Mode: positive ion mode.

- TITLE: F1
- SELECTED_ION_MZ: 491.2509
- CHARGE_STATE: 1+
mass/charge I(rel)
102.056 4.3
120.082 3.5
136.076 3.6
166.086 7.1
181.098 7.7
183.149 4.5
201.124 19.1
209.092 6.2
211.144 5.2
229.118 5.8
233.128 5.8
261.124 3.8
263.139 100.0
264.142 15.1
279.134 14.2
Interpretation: Likely formula C24H34N4O7 ([M+H]+, ion C24H35N4O7+). Confidence 1.00. It comes off at 245 s.
Structure candidates for C24H34N4O7 [M+H]+, most likely first: 14% CCC(C)C(NC(=O)C(N)CC(=O)O)C(=O)N1CCCC1C(=O)NC(Cc1ccccc1)C(=O)O; 12% CC(C)C(NC(=O)C(N)CCC(=O)O)C(=O)N1CCCC1C(=O)NC(Cc1ccccc1)C(=O)O (in silico); 74% not listed
Annotated peaks: 102.056: C4H8NO2+; 166.086: C9H12NO2+; 181.098: C9H13N2O2+; 183.149: C10H19N2O+; 201.124: C9H17N2O3+; 209.092: C10H13N2O3+; 211.144: C11H19N2O2+; 229.118: C10H17N2O4+; 263.139: C14H19N2O3+

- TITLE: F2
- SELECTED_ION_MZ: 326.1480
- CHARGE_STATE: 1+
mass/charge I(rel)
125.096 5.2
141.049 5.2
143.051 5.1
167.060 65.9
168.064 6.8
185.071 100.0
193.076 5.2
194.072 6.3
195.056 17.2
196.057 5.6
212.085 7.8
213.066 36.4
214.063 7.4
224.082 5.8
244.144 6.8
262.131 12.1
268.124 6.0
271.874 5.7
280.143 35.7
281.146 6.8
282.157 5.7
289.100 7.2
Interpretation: Likely formula C18H19N3O3 ([M+H]+, ion C18H20N3O3+). Confidence 0.94. It comes off at 425 s.
Structure candidates for C18H19N3O3 [M+H]+, most likely first: 51% CC(C)CC(NC(=O)c1cc2c(cn1)[nH]c1ccccc12)C(=O)O; 7% CCC(C)C(NC(=O)c1cc2c(cn1)[nH]c1ccccc12)C(=O)O; 42% not listed
Annotated peaks: 125.096: C8H13O+; 143.051: C10H7O+; 167.060: C11H7N2+; 185.071: C11H9N2O+; 193.076: C13H9N2+; 194.072: C12H8N3+; 195.056: C12H7N2O+; 213.066: C12H9N2O2+; 214.063: C11H8N3O2+; 224.082: C13H10N3O+; 244.144: C14H18N3O+ loss of C4H2O2; 280.143: C17H18N3O+ loss of CH2O2

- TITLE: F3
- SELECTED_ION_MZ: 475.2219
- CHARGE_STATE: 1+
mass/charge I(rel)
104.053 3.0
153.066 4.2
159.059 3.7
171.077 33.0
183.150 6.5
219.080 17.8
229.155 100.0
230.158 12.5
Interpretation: Composition C20H35N4O7S+; not identified further. Confidence 1.00. It comes off at 243 s.
Annotated peaks: 153.066: C7H9N2O2+; 171.077: C7H11N2O3+; 183.150: C10H19N2O+; 229.155: C11H21N2O3+

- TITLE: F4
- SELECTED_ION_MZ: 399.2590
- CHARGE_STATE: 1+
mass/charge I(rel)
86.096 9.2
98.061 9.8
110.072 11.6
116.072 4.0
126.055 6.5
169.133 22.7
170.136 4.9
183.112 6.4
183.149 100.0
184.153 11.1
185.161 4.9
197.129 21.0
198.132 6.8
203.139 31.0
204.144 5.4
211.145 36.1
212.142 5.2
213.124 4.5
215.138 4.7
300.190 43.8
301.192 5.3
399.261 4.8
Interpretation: Likely formula C19H34N4O5 ([M+H]+, ion C19H35N4O5+). Confidence 0.95. It comes off at 204 s.
Structure candidates for C19H34N4O5 [M+H]+, most likely first: 6% CCC(C)C(NC(=O)C1CCCN1C(=O)C(N)C(C)C)C(=O)NC(C)C(=O)O (in silico); 6% CC(C)CC(NC(=O)C1CCCN1C(=O)C(N)C(C)C)C(=O)NC(C)C(=O)O (in silico); 88% not listed
Annotated peaks: 86.096: C5H12N+; 98.061: C5H8NO+; 110.072: C5H8N3+; 116.072: C5H10NO2+; 126.055: C6H8NO2+; 169.133: C9H17N2O+; 183.112: C9H15N2O2+; 183.149: C10H19N2O+; 197.129: C10H17N2O2+; 203.139: C9H19N2O3+; 211.145: C11H19N2O2+; 213.124: C10H17N2O3+; 215.138: C10H19N2O3+; 300.190: C14H26N3O4+ loss of C5H9NO; 399.261: C19H35N4O5+ precursor

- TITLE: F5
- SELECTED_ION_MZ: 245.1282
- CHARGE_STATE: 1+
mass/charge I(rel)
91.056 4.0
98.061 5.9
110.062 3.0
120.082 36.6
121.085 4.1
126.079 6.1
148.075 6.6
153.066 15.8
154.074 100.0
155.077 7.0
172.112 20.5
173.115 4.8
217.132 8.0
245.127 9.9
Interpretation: Composition C14H17N2O2+; not identified further. Likely class: Carboxylic acids and derivatives. Confidence 1.00. It comes off at 240 s.
Annotated peaks: 91.056: C7H7+; 98.061: C5H8NO+; 120.082: C8H10N+; 148.075: C9H10NO+ loss of C5H7NO; 153.066: C7H9N2O2+ loss of C7H8; 172.112: C12H14N+ loss of C2H3NO2; 217.132: C13H17N2O+ loss of CO; 245.127: C14H17N2O2+ precursor

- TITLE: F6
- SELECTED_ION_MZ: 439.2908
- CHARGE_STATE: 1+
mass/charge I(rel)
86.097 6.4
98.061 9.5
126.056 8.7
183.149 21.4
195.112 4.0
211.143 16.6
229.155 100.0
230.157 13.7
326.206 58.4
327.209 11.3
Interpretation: Likely formula C22H38N4O5 ([M+H]+, ion C22H39N4O5+). Likely class: Polypeptides. Confidence 0.96. It comes off at 260 s.
Structure candidates for C22H38N4O5 [M+H]+, most likely first: 9% CC(C)CC(N)C(=O)N1CCCC1C(=O)N1CCCC1C(=O)NC(CC(C)C)C(=O)O; 7% CCC(C)C(N)C(=O)N1CCCC1C(=O)N1CCCC1C(=O)NC(CC(C)C)C(=O)O (in silico); 4% CCC(C)C(NC(=O)C1CCCN1C(=O)C1CCCN1C(=O)C(N)CC(C)C)C(=O)O (in silico); 4% CCC(C)C(N)C(=O)N1CCCC1C(=O)N1CCCC1C(=O)NC(C(=O)O)C(C)CC (in silico); 76% not listed
Annotated peaks: 86.097: C5H12N+; 98.061: C5H8NO+; 126.056: C6H8NO2+; 183.149: C10H19N2O+; 195.112: C10H15N2O2+; 211.143: C11H19N2O2+; 229.155: C11H21N2O3+; 326.206: C16H28N3O4+

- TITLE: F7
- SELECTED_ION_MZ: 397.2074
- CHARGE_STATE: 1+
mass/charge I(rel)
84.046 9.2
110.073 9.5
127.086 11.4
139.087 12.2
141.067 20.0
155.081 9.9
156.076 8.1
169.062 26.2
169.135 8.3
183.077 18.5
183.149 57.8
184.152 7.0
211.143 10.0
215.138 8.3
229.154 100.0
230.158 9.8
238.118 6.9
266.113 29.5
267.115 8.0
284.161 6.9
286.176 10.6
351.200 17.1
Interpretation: Likely formula C18H28N4O6 ([M+H]+, ion C18H29N4O6+). Likely class: Polypeptides. Confidence 0.95. It comes off at 224 s.
Structure candidates for C18H28N4O6 [M+H]+, most likely first: 12% CCC(C)C(NC(=O)C1CCCN1C(=O)CNC(=O)C1CCC(=O)N1)C(=O)O (in silico); 6% CC(C)CC(NC(=O)C1CCCN1C(=O)CNC(=O)C1CCC(=O)N1)C(=O)O (in silico); 82% not listed
Annotated peaks: 84.046: C4H6NO+; 110.073: C5H8N3+; 127.086: C6H11N2O+; 139.087: C7H11N2O+; 141.067: C6H9N2O2+; 155.081: C7H11N2O2+; 156.076: C6H10N3O2+; 169.062: C7H9N2O3+; 169.135: C9H17N2O+; 183.077: C8H11N2O3+; 183.149: C10H19N2O+; 215.138: C10H19N2O3+; 229.154: C11H21N2O3+; 238.118: C11H16N3O3+; 266.113: C12H16N3O4+; 284.161: C13H22N3O4+; 286.176: C13H24N3O4+; 351.200: C17H27N4O4+ loss of CH2O2

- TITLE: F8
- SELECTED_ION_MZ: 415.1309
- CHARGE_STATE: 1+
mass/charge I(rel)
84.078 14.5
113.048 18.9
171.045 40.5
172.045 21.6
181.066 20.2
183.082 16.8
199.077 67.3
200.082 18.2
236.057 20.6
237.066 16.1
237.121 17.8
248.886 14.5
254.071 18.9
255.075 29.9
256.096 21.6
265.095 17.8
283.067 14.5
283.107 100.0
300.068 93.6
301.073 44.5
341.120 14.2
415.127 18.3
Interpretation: C21H22N2O5S, seen as [M+H]+; assigned to nafcillin, CCOc1ccc2ccccc2c1C(O)=NC1C(=O)N2C1SC(C)(C)C2C(=O)O. Confidence 1.00. It comes off at 411 s.
Structure candidates for C21H22N2O5S [M+H]+, most likely first: 100% nafcillin, CCOc1ccc2ccccc2c1C(O)=NC1C(=O)N2C1SC(C)(C)C2C(=O)O; 0% not listed
Annotated peaks: 172.045: C7H10NO2S+; 237.066: C14H9N2O2+; 255.075: C14H11N2O3+; 256.096: C15H14NO3+; 283.107: C16H15N2O3+

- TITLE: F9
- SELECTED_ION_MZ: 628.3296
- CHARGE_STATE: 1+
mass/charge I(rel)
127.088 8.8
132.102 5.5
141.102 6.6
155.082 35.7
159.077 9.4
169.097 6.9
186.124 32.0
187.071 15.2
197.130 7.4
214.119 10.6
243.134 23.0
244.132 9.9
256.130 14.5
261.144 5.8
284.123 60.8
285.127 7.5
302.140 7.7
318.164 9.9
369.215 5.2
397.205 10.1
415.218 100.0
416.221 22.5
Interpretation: Likely formula C27H45N7O10 ([M+H]+, ion C27H46N7O10+). Confidence 0.98. It comes off at 235 s.
Structure candidates for C27H45N7O10 [M+H]+, most likely first: 8% CCC(C)C(NC(=O)C(CCC(=O)O)NC(=O)CNC(=O)C1CCCN1C(=O)C(NC(=O)C(N)CC(N)=O)C(C)C)C(=O)O (in silico); 3% CC(C)CC(NC(=O)C(CCC(=O)O)NC(=O)CNC(=O)C1CCCN1C(=O)C(NC(=O)C(N)CC(N)=O)C(C)C)C(=O)O (in silico); 89% not listed
Annotated peaks: 127.088: C6H11N2O+; 141.102: C7H13N2O+; 155.082: C7H11N2O2+; 159.077: C6H11N2O3+; 169.097: C8H13N2O2+; 186.124: C8H16N3O2+; 187.071: C7H11N2O4+; 197.130: C10H17N2O2+; 214.119: C9H16N3O3+

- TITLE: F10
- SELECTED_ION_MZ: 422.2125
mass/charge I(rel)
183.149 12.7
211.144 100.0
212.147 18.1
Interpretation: Not annotated. It comes off at 217 s.

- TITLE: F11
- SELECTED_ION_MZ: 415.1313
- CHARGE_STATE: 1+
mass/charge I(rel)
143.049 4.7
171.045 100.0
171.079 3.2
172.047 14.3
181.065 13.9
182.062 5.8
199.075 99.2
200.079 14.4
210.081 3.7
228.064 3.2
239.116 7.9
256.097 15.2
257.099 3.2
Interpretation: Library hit: nafcillin; C21H22N2O5S; [M+H]+; CCOc1ccc2ccccc2c1C(=O)NC1C(=O)N2C1SC(C)(C)C2C(=O)O. It comes off at 375 s.
Annotated peaks: 143.049: C10H7O+; 210.081: C7H16NO4S+; 256.097: C15H14NO3+

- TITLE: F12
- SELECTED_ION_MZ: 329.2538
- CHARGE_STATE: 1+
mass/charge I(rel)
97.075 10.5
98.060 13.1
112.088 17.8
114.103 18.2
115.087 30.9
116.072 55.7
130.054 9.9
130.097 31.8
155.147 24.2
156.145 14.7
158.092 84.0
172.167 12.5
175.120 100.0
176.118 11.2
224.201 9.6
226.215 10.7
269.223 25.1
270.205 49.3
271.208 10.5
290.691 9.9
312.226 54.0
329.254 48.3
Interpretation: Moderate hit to C10:0 N-Acyl Arginine, CCCCCCCCCC(=O)NC(CCCN=C(N)N)C(=O)O; C16H32N4O3 as [M+H]+. The formula is firmer than the structure. It comes off at 336 s.
Annotated peaks: 97.075: C5H9N2+; 98.060: C5H8NO+; 112.088: C5H10N3+; 114.103: C5H12N3+; 115.087: C5H11N2O+; 116.072: C5H10NO2+; 130.097: C5H12N3O+; 158.092: C6H12N3O2+; 175.120: C6H15N4O2+; 176.118: C10H14N3+; 224.201: C14H26NO+; 269.223: C15H29N2O2+ loss of CH4N2O; 270.205: C15H28NO3+ loss of CH5N3; 312.226: C16H30N3O3+ loss of NH3; 329.254: C16H33N4O3+ precursor

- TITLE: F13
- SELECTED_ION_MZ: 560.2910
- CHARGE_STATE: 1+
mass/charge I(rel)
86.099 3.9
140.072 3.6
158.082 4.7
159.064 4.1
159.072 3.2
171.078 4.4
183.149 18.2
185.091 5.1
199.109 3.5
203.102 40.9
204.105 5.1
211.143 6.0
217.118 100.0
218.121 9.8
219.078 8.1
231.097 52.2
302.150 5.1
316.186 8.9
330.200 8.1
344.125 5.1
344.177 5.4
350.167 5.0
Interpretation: Likely formula C24H41N5O10 ([M+H]+, ion C24H42N5O10+). Likely class: Polypeptides. Confidence 0.95. It comes off at 209 s.
Structure candidates for C24H41N5O10 [M+H]+, most likely first: 12% CCC(C)C(NC(=O)C(CCC(=O)O)NC(=O)C(N)C(C)O)C(=O)N1CCCC1C(=O)NC(C(=O)O)C(C)O (in silico); 7% CC(C)CC(NC(=O)C(CCC(=O)O)NC(=O)C(N)C(C)O)C(=O)N1CCCC1C(=O)NC(C(=O)O)C(C)O (in silico); 81% not listed
Annotated peaks: 158.082: C7H12NO3+; 171.078: C7H11N2O3+; 203.102: C8H15N2O4+; 219.078: C11H11N2O3+; 344.125: C12H18N5O7+; 344.177: C10H26N5O8+; 350.167: C12H24N5O7+

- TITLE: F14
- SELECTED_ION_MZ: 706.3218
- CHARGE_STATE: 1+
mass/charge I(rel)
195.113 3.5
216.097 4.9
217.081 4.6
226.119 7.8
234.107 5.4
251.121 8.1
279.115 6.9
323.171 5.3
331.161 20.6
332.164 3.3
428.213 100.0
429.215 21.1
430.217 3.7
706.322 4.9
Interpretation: Likely formula C32H47N7O9S ([M+H]+, ion C32H48N7O9S+). Likely class: Polypeptides. Confidence 0.95. It comes off at 225 s.
Structure candidates for C32H47N7O9S [M+H]+, most likely first: 19% CSCCC(N)C(=O)NC(Cc1ccccc1)C(=O)N1CCCC1C(=O)N1CCCC1C(=O)NC(CCC(N)=O)C(=O)NC(CO)C(=O)O (in silico); 81% not listed
Annotated peaks: 226.119: C10H16N3O3+; 706.322: C32H48N7O9S+ precursor

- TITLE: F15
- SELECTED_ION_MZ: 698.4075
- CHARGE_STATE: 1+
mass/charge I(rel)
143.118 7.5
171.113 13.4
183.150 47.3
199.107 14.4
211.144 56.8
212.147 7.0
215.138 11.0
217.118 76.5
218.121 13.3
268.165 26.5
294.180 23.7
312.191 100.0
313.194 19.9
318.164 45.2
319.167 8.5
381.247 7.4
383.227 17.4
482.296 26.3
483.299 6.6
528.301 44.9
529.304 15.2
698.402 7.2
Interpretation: Likely formula C32H55N7O10 ([M+H]+, ion C32H56N7O10+). Confidence 0.99. It comes off at 231 s.
Annotated peaks: 143.118: C7H15N2O+; 171.113: C8H15N2O2+; 183.150: C10H19N2O+; 211.144: C11H19N2O2+

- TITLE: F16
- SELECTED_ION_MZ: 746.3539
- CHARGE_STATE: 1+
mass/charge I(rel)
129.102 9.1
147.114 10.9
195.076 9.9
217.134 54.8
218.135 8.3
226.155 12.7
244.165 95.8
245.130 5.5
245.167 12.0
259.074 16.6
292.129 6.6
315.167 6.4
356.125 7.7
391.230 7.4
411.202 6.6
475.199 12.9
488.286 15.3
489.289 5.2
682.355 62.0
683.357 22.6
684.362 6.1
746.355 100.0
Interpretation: Likely formula C35H51N7O9S ([M+H]+, ion C35H52N7O9S+). Likely class: Polypeptides. Confidence 0.95. It comes off at 228 s.
Structure candidates for C35H51N7O9S [M+H]+, most likely first: 20% CS(=O)CCC(NC(=O)C1CCC(=O)N1)C(=O)N1CCCC1C(=O)NC(Cc1ccccc1)C(=O)N1CCCC1C(=O)NC(CCCCN)C(=O)O (in silico); 80% not listed
Annotated peaks: 129.102: C6H13N2O+; 147.114: C6H15N2O2+; 217.134: C13H17N2O+; 226.155: C11H20N3O2+; 244.165: C11H22N3O3+; 746.355: C35H52N7O9S+ precursor

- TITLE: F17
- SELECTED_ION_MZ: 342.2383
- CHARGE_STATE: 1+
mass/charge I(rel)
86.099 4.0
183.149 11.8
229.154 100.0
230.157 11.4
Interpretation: Tentative: diprotin A (C17H31N3O4, [M+H]+), CCC(C)C(N)C(=O)N1CCCC1C(=O)NC(C(=O)O)C(C)CC, or a close isomer. It comes off at 240 s.
Annotated peaks: 183.149: C10H19N2O+; 229.154: C11H21N2O3+

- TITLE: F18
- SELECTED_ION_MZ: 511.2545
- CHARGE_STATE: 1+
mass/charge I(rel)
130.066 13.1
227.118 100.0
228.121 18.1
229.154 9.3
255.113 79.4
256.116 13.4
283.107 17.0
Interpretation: Likely formula C27H34N4O6 ([M+H]+, ion C27H35N4O6+). Confidence 0.95. It comes off at 332 s.
Annotated peaks: 130.066: C9H8N+; 227.118: C14H15N2O+; 229.154: C11H21N2O3+

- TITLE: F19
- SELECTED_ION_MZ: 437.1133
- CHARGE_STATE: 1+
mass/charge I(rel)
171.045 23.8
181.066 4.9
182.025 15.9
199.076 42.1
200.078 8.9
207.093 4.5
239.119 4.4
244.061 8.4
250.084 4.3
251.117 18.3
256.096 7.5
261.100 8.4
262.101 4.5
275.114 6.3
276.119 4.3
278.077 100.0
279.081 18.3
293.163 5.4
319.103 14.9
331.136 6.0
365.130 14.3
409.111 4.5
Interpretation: Composition C21H22N2NaO5S+; not identified further. Confidence 1.00. It comes off at 379 s.
Annotated peaks: 250.084: C14H13NNaO2+; 261.100: C15H14N2NaO+

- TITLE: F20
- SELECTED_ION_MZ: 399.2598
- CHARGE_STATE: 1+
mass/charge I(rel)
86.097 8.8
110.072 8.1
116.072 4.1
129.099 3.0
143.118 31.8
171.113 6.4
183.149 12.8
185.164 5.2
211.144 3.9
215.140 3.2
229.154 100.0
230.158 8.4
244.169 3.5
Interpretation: Likely formula C19H34N4O5 ([M+H]+, ion C19H35N4O5+). Likely class: Polypeptides. Confidence 0.94. It comes off at 232 s.
Annotated peaks: 86.097: C5H12N+; 110.072: C5H8N3+; 116.072: C5H10NO2+; 143.118: C7H15N2O+; 171.113: C8H15N2O2+; 183.149: C10H19N2O+; 185.164: C10H21N2O+; 229.154: C11H21N2O3+

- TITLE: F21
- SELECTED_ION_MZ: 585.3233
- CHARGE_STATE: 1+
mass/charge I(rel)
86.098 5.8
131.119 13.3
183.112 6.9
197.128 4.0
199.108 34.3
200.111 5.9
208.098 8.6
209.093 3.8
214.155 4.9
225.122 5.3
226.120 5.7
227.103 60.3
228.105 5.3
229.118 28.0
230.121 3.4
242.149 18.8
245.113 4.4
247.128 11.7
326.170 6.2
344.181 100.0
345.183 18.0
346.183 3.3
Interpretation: Likely formula C26H44N6O9 ([M+H]+, ion C26H45N6O9+). Confidence 0.99. It comes off at 227 s.
Annotated peaks: 86.098: C5H12N+; 131.119: C6H15N2O+; 197.128: C10H17N2O2+; 199.108: C9H15N2O3+; 208.098: C11H14NO3+; 214.155: C10H20N3O2+; 226.120: C10H16N3O3+; 247.128: C10H19N2O5+

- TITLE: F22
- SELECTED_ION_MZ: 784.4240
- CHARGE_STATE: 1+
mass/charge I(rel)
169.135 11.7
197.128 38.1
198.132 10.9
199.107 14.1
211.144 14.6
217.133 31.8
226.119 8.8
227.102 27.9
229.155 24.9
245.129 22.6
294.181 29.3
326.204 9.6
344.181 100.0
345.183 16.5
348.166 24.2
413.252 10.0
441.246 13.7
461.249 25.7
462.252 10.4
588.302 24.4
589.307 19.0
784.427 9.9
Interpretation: Likely formula C39H57N7O10 ([M+H]+, ion C39H58N7O10+). Likely class: Carboxylic acids and derivatives. Confidence 0.94. It comes off at 307 s.
Structure candidates for C39H57N7O10 [M+H]+, most likely first: 7% CC(C)C(NC(=O)C(CCC(=O)O)NC(=O)C1CCCN1C(=O)C(Cc1ccccc1)NC(=O)C1CCCN1C(=O)C(NC(=O)C1CCCN1)C(C)C)C(=O)O (in silico); 4% CC(C)C(N)C(=O)N1CCCC1C(=O)N1CCCC1C(=O)NC(Cc1ccccc1)C(=O)N1CCCC1C(=O)NC(CCC(=O)O)C(=O)NC(C(=O)O)C(C)C (in silico); 89% not listed
Annotated peaks: 169.135: C9H17N2O+; 197.128: C10H17N2O2+; 199.107: C9H15N2O3+; 211.144: C11H19N2O2+; 226.119: C10H16N3O3+; 229.155: C11H21N2O3+; 245.129: C14H17N2O2+; 326.204: C11H28N5O6+; 784.427: C39H58N7O10+ precursor

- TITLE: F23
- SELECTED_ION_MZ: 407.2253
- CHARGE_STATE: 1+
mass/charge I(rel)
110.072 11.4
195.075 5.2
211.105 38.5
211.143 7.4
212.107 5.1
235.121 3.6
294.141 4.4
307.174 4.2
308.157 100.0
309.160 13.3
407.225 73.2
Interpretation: Likely formula C18H32N4O5 ([M+Na]+, ion C18H32N4NaO5+). Confidence 0.97. It comes off at 212 s.
Structure candidates for C18H32N4O5 [M+Na]+, most likely first: 9% CCC(C)C(N)C(=O)NCC(=O)N1CCCC1C(=O)NC(C(=O)O)C(C)C (in silico); 7% CC(C)CC(N)C(=O)NCC(=O)N1CCCC1C(=O)NC(C(=O)O)C(C)C (in silico); 84% not listed
Annotated peaks: 110.072: C5H8N3+; 294.141: C12H21N3NaO4+; 308.157: C13H23N3NaO4+ loss of C5H9NO; 407.225: C18H32N4NaO5+ precursor

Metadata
Sample origin: Staphylococcus aureus
Mass spectrometer: maxis
Preparation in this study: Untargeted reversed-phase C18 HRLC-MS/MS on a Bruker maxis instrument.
Medium: CA-MHB
Dataset: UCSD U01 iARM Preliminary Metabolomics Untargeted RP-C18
Keywords: UCSD U01
Repository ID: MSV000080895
